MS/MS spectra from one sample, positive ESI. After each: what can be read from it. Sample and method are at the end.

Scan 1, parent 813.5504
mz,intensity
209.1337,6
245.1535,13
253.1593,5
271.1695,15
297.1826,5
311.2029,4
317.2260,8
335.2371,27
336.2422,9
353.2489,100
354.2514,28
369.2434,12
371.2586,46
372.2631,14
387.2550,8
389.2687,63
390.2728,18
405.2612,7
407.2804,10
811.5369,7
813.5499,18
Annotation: Ion formula C48H77O10+; adduct and structure open. Eluted at 4.3 min.
Fragment ions: m/z 813.5499 C48H77O10+ precursor; m/z 407.2804 C24H39O5+; m/z 389.2687 C24H37O4+; m/z 387.2550 C24H35O4+; m/z 371.2586 C24H35O3+; m/z 369.2434 C24H33O3+; m/z 353.2489 C24H33O2+; m/z 335.2371 C24H31O+; m/z 271.1695 C18H23O2+; m/z 253.1593 C18H21O+; m/z 245.1535 C16H21O2+; m/z 209.1337 C16H17+

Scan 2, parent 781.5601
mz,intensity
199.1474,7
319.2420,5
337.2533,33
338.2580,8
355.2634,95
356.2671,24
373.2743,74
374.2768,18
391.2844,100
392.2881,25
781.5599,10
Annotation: Ion formula C48H77O8+; adduct and structure open. Likely class: Steroids and steroid derivatives. Eluted at 5.0 min.
Fragment ions: m/z 781.5599 C48H77O8+ precursor; m/z 391.2844 C24H39O4+; m/z 373.2743 C24H37O3+; m/z 355.2634 C24H35O2+; m/z 337.2533 C24H33O+; m/z 319.2420 C24H31+

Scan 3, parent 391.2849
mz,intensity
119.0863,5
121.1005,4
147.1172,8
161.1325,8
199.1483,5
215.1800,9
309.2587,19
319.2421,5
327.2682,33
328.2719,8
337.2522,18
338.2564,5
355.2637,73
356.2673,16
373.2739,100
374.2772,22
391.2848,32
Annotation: Ion formula C24H39O4+; adduct and structure open. May be an in-source fragment. Eluted at 4.9 min.
Fragment ions: m/z 391.2848 C24H39O4+ precursor; m/z 373.2739 C24H37O3+; m/z 355.2637 C24H35O2+; m/z 327.2682 C23H35O+; m/z 319.2421 C24H31+; m/z 309.2587 C23H33+; m/z 215.1800 C16H23+; m/z 199.1483 C15H19+; m/z 161.1325 C12H17+; m/z 147.1172 C11H15+; m/z 119.0863 C9H11+

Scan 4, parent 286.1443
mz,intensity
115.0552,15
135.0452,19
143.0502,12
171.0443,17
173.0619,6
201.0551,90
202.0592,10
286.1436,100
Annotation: C17H19NO3, seen as [M+H]+. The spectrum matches Piperine, N1(C(=O)C=CC=Cc2ccc3c(c2)OCO3)CCCCC1 (MSI level 2). Stereochemistry is not determined. Eluted at 4.9 min.
Fragment ions: m/z 286.1436 C17H20NO3+ precursor; m/z 201.0551 C12H9O3+ from *C(=O)C=CC=Cc1ccc2c(c1)OCO2; m/z 171.0443 C11H7O2+; m/z 143.0502 C10H7O+; m/z 135.0452 C8H7O2+; m/z 115.0552 C9H7+

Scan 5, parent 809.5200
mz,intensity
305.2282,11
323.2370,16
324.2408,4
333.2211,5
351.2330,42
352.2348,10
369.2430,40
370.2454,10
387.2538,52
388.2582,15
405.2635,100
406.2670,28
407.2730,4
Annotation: Ion formula C48H73O10+; adduct and structure open. Eluted at 4.1 min.
Fragment ions: m/z 405.2635 C24H37O5+; m/z 387.2538 C24H35O4+; m/z 369.2430 C24H33O3+; m/z 351.2330 C24H31O2+; m/z 323.2370 C23H31O+; m/z 305.2282 C23H29+

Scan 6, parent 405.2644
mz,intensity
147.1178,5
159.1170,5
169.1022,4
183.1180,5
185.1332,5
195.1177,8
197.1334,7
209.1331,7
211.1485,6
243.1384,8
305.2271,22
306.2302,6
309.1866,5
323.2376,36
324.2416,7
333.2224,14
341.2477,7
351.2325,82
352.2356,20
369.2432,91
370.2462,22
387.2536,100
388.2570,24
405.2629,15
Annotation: 3a-7,12-diketo-cholanic-acid, C24H36O5, [M+H]+, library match (level 2). SMILES CC(CCC(=O)O)C1CCC2C3C(=O)CC4CC(O)CCC4(C)C3CC(=O)C12C. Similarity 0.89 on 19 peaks. Eluted at 4.1 min.
Fragment ions: m/z 405.2629 C24H37O5+ precursor; m/z 387.2536 C24H35O4+; m/z 369.2432 C24H33O3+; m/z 351.2325 C24H31O2+; m/z 341.2477 C23H33O2+; m/z 333.2224 C24H29O+; m/z 323.2376 C23H31O+; m/z 309.1866 C21H25O2+; m/z 305.2271 C23H29+; m/z 243.1384 C16H19O2+; m/z 211.1485 C16H19+; m/z 197.1334 C15H17+; m/z 195.1177 C15H15+; m/z 185.1332 C14H17+

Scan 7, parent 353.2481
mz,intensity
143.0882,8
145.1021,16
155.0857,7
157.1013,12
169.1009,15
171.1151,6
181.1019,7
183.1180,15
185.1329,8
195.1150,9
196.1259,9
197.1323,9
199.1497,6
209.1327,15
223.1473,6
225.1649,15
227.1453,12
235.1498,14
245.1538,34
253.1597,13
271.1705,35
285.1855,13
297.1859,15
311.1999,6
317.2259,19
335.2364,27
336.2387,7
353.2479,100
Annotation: Ion formula C24H33O2+; adduct and structure open. May be an in-source fragment. Eluted at 4.3 min.
Fragment ions: m/z 353.2479 C24H33O2+ precursor; m/z 297.1859 C20H25O2+; m/z 285.1855 C19H25O2+; m/z 271.1705 C18H23O2+; m/z 253.1597 C18H21O+; m/z 245.1538 C16H21O2+; m/z 235.1498 C18H19+; m/z 225.1649 C17H21+; m/z 209.1327 C16H17+; m/z 199.1497 C15H19+; m/z 197.1323 C15H17+; m/z 196.1259 C15H16+•; m/z 185.1329 C14H17+; m/z 183.1180 C14H15+; m/z 181.1019 C14H13+; m/z 169.1009 C13H13+; m/z 157.1013 C12H13+; m/z 155.0857 C12H11+; m/z 145.1021 C11H13+

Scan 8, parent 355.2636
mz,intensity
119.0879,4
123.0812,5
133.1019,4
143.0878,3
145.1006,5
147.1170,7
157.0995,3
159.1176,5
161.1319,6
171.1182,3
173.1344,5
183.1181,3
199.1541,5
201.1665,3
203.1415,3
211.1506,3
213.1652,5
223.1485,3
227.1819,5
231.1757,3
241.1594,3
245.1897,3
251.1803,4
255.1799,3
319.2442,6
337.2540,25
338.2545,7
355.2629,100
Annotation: Ion formula C24H35O2+; adduct and structure open. Likely class: Steroids and steroid derivatives. May be an in-source fragment. Eluted at 5.0 min.
Fragment ions: m/z 355.2629 C24H35O2+ precursor; m/z 337.2540 C24H33O+; m/z 319.2442 C24H31+; m/z 251.1803 C19H23+; m/z 241.1594 C17H21O+; m/z 231.1757 C16H23O+; m/z 223.1485 C17H19+; m/z 213.1652 C16H21+; m/z 183.1181 C14H15+; m/z 171.1182 C13H15+; m/z 159.1176 C12H15+; m/z 147.1170 C11H15+; m/z 133.1019 C10H13+; m/z 123.0812 C8H11O+

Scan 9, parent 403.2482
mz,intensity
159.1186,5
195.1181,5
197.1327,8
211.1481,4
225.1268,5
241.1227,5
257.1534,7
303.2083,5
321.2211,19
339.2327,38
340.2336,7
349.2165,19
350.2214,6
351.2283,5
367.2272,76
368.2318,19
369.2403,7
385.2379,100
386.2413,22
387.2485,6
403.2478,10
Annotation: Dehydrocholic acid, C24H34O5, [M+H]+, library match (level 2). SMILES CC(CCC(=O)O)C1CCC2C3C(=O)CC4CC(=O)CCC4(C)C3CC(=O)C12C. Eluted at 4.2 min.
Fragment ions: m/z 403.2478 C24H35O5+ precursor; m/z 385.2379 C24H33O4+; m/z 367.2272 C24H31O3+; m/z 349.2165 C24H29O2+; m/z 339.2327 C23H31O2+; m/z 321.2211 C23H29O+; m/z 241.1227 C16H17O2+; m/z 211.1481 C16H19+; m/z 197.1327 C15H17+; m/z 195.1181 C15H15+

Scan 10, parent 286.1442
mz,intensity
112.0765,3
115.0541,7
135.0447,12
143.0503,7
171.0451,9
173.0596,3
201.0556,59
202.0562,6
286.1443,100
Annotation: Piperine, C17H19NO3, [M+H]+, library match (level 2). SMILES O=C(C=CC=Cc1ccc2c(c1)OCO2)N1CCCCC1. Eluted at 4.9 min.
Fragment ions: m/z 286.1443 C17H20NO3+ precursor; m/z 201.0556 C12H9O3+ from *C(=O)C=CC=Cc1ccc2c(c1)OCO2; m/z 173.0596 C11H9O2+ from *C=CC=Cc1ccc2c(c1)OCO2; m/z 171.0451 C11H7O2+; m/z 143.0503 C10H7O+; m/z 135.0447 C8H7O2+; m/z 115.0541 C9H7+; m/z 112.0765 C6H10NO+ from *C(=O)N1CCCCC1

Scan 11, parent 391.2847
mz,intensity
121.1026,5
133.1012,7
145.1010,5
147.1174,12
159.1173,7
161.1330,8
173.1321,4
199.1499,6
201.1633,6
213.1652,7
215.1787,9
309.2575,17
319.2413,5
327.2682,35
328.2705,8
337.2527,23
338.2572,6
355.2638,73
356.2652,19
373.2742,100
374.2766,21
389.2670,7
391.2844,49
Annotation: Formula C24H38O4, ion [M+H]+. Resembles 12-Ketolithocholic acid (C1CC2CC(O)CCC2(C)C2CC(=O)C3(C)C(C(C)CCC(=O)O)CCC3C12) but not peak for peak; possibly an isomer. Eluted at 4.9 min.
Fragment ions: m/z 391.2844 C24H39O4+ precursor; m/z 373.2742 C24H37O3+; m/z 355.2638 C24H35O2+; m/z 337.2527 C24H33O+; m/z 327.2682 C23H35O+; m/z 309.2575 C23H33+; m/z 213.1652 C16H21+; m/z 173.1321 C13H17+; m/z 161.1330 C12H17+; m/z 159.1173 C12H15+; m/z 147.1174 C11H15+; m/z 145.1010 C11H13+; m/z 133.1012 C10H13+

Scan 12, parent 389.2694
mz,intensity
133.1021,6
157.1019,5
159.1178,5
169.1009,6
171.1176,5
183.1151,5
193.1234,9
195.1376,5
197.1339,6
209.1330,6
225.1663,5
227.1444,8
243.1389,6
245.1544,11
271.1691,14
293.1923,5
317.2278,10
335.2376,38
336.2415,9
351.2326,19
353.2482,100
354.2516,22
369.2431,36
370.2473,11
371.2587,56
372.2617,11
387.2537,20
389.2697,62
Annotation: Ion formula C24H37O4+; adduct and structure open. Eluted at 4.3 min.
Fragment ions: m/z 389.2697 C24H37O4+ precursor; m/z 371.2587 C24H35O3+; m/z 353.2482 C24H33O2+; m/z 335.2376 C24H31O+; m/z 317.2278 C24H29+; m/z 271.1691 C18H23O2+; m/z 245.1544 C16H21O2+; m/z 243.1389 C16H19O2+; m/z 227.1444 C16H19O+; m/z 209.1330 C16H17+; m/z 197.1339 C15H17+; m/z 195.1376 C12H19O2+; m/z 193.1234 C12H17O2+; m/z 171.1176 C13H15+; m/z 169.1009 C13H13+; m/z 159.1178 C12H15+; m/z 157.1019 C12H13+; m/z 133.1021 C10H13+

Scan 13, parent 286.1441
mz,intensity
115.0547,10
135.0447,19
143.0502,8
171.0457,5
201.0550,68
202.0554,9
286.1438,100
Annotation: [M+H]+ of Piperine (C17H19NO3); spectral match. C1Oc2ccc(C=CC=CC(=O)N3CCCCC3)cc2O1. Eluted at 5.0 min.
Fragment ions: m/z 286.1438 C17H20NO3+ precursor; m/z 201.0550 C12H9O3+ from *C(=O)C=CC=Cc1ccc2c(c1)OCO2; m/z 143.0502 C10H7O+; m/z 135.0447 C8H7O2+; m/z 115.0547 C9H7+

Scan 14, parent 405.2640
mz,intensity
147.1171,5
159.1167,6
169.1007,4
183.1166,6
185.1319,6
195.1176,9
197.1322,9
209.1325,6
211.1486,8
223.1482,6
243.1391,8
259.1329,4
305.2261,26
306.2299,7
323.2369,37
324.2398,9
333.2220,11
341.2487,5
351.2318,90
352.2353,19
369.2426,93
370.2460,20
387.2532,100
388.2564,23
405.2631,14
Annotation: [M+H]+, C24H36O5, CC(CCC(=O)O)C1CCC2C3C(=O)CC4CC(O)CCC4(C)C3CC(=O)C12C, 3a-7,12-diketo-cholanic-acid [level 2]. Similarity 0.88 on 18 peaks. Eluted at 4.1 min.
Fragment ions: m/z 405.2631 C24H37O5+ precursor; m/z 387.2532 C24H35O4+; m/z 369.2426 C24H33O3+; m/z 351.2318 C24H31O2+; m/z 341.2487 C23H33O2+; m/z 333.2220 C24H29O+; m/z 323.2369 C23H31O+; m/z 259.1329 C16H19O3+; m/z 243.1391 C16H19O2+; m/z 211.1486 C16H19+; m/z 197.1322 C15H17+; m/z 195.1176 C15H15+

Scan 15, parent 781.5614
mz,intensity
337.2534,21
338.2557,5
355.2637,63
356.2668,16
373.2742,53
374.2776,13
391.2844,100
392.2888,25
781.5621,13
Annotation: Ion formula C48H77O8+; adduct and structure open. Likely class: Steroids and steroid derivatives. Eluted at 5.0 min.
Fragment ions: m/z 781.5621 C48H77O8+ precursor; m/z 391.2844 C24H39O4+; m/z 373.2742 C24H37O3+; m/z 355.2637 C24H35O2+; m/z 337.2534 C24H33O+

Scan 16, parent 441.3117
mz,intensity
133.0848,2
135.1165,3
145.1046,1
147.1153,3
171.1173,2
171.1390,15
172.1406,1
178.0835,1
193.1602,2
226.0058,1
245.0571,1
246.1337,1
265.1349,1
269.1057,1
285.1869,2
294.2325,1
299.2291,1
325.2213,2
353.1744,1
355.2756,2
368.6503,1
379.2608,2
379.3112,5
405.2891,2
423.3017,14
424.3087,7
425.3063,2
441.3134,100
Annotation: Ion formula C27H41N2O3+; adduct and structure open. Eluted at 5.0 min.
Fragment ions: m/z 441.3134 C27H41N2O3+ precursor; m/z 424.3087 C27H40N2O2+•; m/z 423.3017 C27H39N2O2+; m/z 379.3112 C26H39N2+; m/z 355.2756 C23H35N2O+; m/z 285.1869 C19H25O2+; m/z 193.1602 C13H21O+; m/z 171.1390 C10H19O2+; m/z 171.1173 C13H15+; m/z 135.1165 C10H15+

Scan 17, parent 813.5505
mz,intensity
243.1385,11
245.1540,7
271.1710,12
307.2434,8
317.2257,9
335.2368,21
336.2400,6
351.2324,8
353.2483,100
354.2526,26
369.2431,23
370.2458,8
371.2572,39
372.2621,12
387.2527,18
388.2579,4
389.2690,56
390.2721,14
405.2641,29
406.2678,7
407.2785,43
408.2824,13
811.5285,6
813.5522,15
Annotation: Ion formula C48H77O10+; adduct and structure open. Eluted at 4.3 min.
Fragment ions: m/z 813.5522 C48H77O10+ precursor; m/z 405.2641 C24H37O5+; m/z 389.2690 C24H37O4+; m/z 369.2431 C24H33O3+; m/z 353.2483 C24H33O2+; m/z 351.2324 C24H31O2+; m/z 335.2368 C24H31O+; m/z 307.2434 C23H31+; m/z 271.1710 C18H23O2+; m/z 245.1540 C16H21O2+; m/z 243.1385 C16H19O2+

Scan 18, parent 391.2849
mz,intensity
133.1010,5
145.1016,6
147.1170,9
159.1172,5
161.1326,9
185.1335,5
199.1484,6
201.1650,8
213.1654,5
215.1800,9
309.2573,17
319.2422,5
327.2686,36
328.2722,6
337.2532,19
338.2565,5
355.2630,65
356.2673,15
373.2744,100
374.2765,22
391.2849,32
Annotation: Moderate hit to 12-Ketolithocholic acid, CC(CCC(=O)O)C1CCC2C3CCC4CC(O)CCC4(C)C3CC(=O)C12C; C24H38O4 as [M+H]+. The formula is firmer than the structure. Eluted at 4.9 min.
Fragment ions: m/z 391.2849 C24H39O4+ precursor; m/z 373.2744 C24H37O3+; m/z 355.2630 C24H35O2+; m/z 337.2532 C24H33O+; m/z 327.2686 C23H35O+; m/z 319.2422 C24H31+; m/z 215.1800 C16H23+; m/z 213.1654 C16H21+; m/z 201.1650 C15H21+; m/z 199.1484 C15H19+; m/z 185.1335 C14H17+; m/z 161.1326 C12H17+; m/z 159.1172 C12H15+; m/z 147.1170 C11H15+; m/z 145.1016 C11H13+; m/z 133.1010 C10H13+

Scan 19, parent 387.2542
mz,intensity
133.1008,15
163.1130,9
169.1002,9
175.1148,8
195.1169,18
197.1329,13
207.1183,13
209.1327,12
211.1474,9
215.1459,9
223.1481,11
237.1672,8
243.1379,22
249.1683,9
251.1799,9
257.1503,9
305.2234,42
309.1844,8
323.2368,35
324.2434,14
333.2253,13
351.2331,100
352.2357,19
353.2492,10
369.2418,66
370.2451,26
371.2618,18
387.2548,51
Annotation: Ion formula C24H35O4+; adduct and structure open. Likely class: Steroids and steroid derivatives. Eluted at 4.1 min.
Ranked candidates: 3a-7,12-diketo-cholanic-acid, CC(CCC(=O)O)C1CCC2C3C(=O)CC4CC(O)CCC4(C)C3CC(=O)C12C as [M+H-H2O]+, p=0.14; 3alpha-Hydroxy-12-oxo-5beta-chola-7,9(11)-dien-24-oic Acid, CC(CCC(=O)O)C1CCC2C3=CCC4CC(O)CCC4(C)C3=CC(=O)C21C as [M+H]+, p=0.10; none of these, p=0.76
Fragment ions: m/z 387.2548 C24H35O4+ precursor; m/z 351.2331 C24H31O2+; m/z 323.2368 C23H31O+; m/z 251.1799 C19H23+; m/z 243.1379 C16H19O2+; m/z 223.1481 C17H19+; m/z 209.1327 C16H17+; m/z 207.1183 C16H15+; m/z 197.1329 C15H17+; m/z 195.1169 C15H15+; m/z 163.1130 C11H15O+; m/z 133.1008 C10H13+

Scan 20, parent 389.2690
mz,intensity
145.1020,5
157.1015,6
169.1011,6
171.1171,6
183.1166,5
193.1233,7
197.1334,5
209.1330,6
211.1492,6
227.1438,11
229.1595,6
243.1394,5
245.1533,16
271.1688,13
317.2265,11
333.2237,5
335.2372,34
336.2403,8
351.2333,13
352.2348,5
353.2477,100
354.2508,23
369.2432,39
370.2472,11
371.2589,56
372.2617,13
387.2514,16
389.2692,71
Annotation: Ion formula C24H37O4+; adduct and structure open. Eluted at 4.3 min.
Fragment ions: m/z 389.2692 C24H37O4+ precursor; m/z 371.2589 C24H35O3+; m/z 353.2477 C24H33O2+; m/z 335.2372 C24H31O+; m/z 317.2265 C24H29+; m/z 243.1394 C16H19O2+; m/z 229.1595 C16H21O+; m/z 227.1438 C16H19O+; m/z 211.1492 C16H19+; m/z 209.1330 C16H17+; m/z 197.1334 C15H17+; m/z 193.1233 C12H17O2+; m/z 183.1166 C14H15+; m/z 171.1171 C13H15+; m/z 169.1011 C13H13+; m/z 157.1015 C12H13+; m/z 145.1020 C11H13+

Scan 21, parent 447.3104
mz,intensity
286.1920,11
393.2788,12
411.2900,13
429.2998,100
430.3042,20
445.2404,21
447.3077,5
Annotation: Ion formula C27H43O5+; adduct and structure open. Eluted at 4.9 min.
Fragment ions: m/z 429.2998 C27H41O4+; m/z 411.2900 C27H39O3+; m/z 393.2788 C27H37O2+

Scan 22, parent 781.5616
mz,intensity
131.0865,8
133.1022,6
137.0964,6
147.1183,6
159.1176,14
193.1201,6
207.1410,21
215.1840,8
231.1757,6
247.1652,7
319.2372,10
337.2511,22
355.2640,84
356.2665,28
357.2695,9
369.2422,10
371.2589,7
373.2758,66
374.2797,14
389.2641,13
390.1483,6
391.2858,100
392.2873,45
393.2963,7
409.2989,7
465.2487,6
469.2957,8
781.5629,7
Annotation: Ion formula C48H77O8+; adduct and structure open. Likely class: Steroids and steroid derivatives. Eluted at 4.9 min.
Fragment ions: m/z 781.5629 C48H77O8+ precursor; m/z 469.2957 C29H41O5+; m/z 465.2487 C25H37O8+; m/z 391.2858 C24H39O4+; m/z 373.2758 C24H37O3+; m/z 371.2589 C24H35O3+; m/z 369.2422 C24H33O3+; m/z 355.2640 C24H35O2+; m/z 231.1757 C16H23O+; m/z 159.1176 C12H15+; m/z 137.0964 C9H13O+; m/z 133.1022 C10H13+; m/z 131.0865 C10H11+

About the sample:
Source: Homo sapiens
MS platform: maXis
Study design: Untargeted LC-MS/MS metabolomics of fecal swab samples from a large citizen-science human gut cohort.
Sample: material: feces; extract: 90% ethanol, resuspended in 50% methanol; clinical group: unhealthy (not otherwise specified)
Dataset: AmericanGut3K dataset
